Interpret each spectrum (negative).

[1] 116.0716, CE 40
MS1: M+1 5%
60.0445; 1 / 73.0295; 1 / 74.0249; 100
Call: Ion formula C5H10NO2-; adduct and structure open. (p = 0.97). Retention 9.7 min.
Peak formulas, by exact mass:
- 74.0249 C2H4NO2- (C3H6 lost)

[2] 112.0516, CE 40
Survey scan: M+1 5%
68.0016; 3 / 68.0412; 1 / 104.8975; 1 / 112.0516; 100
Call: Ion C4H6N3O-, likely [M-H]- of C4H7N3O; structure open. (p = 0.90). Retention 9.8 min.
Peak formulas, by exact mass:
- 112.0516 C4H6N3O- precursor
- 68.0016 C2N2O-•

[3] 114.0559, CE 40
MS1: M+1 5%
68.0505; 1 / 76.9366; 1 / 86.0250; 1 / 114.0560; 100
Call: Ion formula C5H8NO2-; adduct and structure open. (p = 1.00). Retention 9.2 min.
Peak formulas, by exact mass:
- 114.0560 C5H8NO2- precursor
- 86.0250 C3H4NO2- (C2H4 lost)
- 68.0505 C4H6N- (CH2O2 lost)

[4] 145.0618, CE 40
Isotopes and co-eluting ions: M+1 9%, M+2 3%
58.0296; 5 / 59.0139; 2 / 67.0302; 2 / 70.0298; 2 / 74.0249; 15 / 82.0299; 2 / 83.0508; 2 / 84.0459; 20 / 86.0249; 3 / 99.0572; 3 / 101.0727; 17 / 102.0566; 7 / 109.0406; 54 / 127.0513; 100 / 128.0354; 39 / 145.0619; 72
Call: Putatively Glutamine (C5H10N2O3, [M-H]-): N=C(O)CCC(N)C(=O)O Ambiguous: Ala-gly (CC(N)C(O)=NCC(=O)O) fits too. Compound class: Organic acids and derivatives > Carboxylic acids and derivatives. Retention 10.3 min.
Peak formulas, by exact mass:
- 145.0619 C5H9N2O3- precursor
- 128.0354 C5H6NO3- (NH3 lost)
- 127.0513 C5H7N2O2- (H2O lost)
- 109.0406 C5H5N2O- (2 H2O lost)
- 101.0727 C4H9N2O- (CO2 lost)
- 84.0459 C4H6NO- (CH3NO2 lost)
- 74.0249 C2H4NO2- (C3H5NO lost)

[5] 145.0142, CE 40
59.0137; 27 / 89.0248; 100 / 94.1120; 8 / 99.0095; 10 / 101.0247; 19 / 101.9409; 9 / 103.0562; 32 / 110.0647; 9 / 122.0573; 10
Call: Ion formula C5H5O5-; adduct and structure open. (p = 0.98). Retention 9.3 min.
Peak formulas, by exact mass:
- 101.0247 C4H5O3- (CO2 lost)
- 99.0095 C4H3O3- (CH2O2 lost)
- 89.0248 C3H5O3- (C2O2 lost)
- 59.0137 C2H3O2- (C3H2O3 lost)

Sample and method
Source: Mus musculus
Acquired on: Thermo Q Exactive Orbitrap
Treatment: none (no isotopic labeling)
Strain: Rx-GFP knock-in EB5 embryonic stem cell line
Genotype: wild type
Extract: 80% methanol
Material: embryonic stem cell derived eye organoids
Run details: chromatography: HILIC; XBridge BEH Amide (100 x 3.0mm, 3.5um)
Dataset: Natural abundance of isotopic metabolite detection in mouse eye orgnaoids.
Accession: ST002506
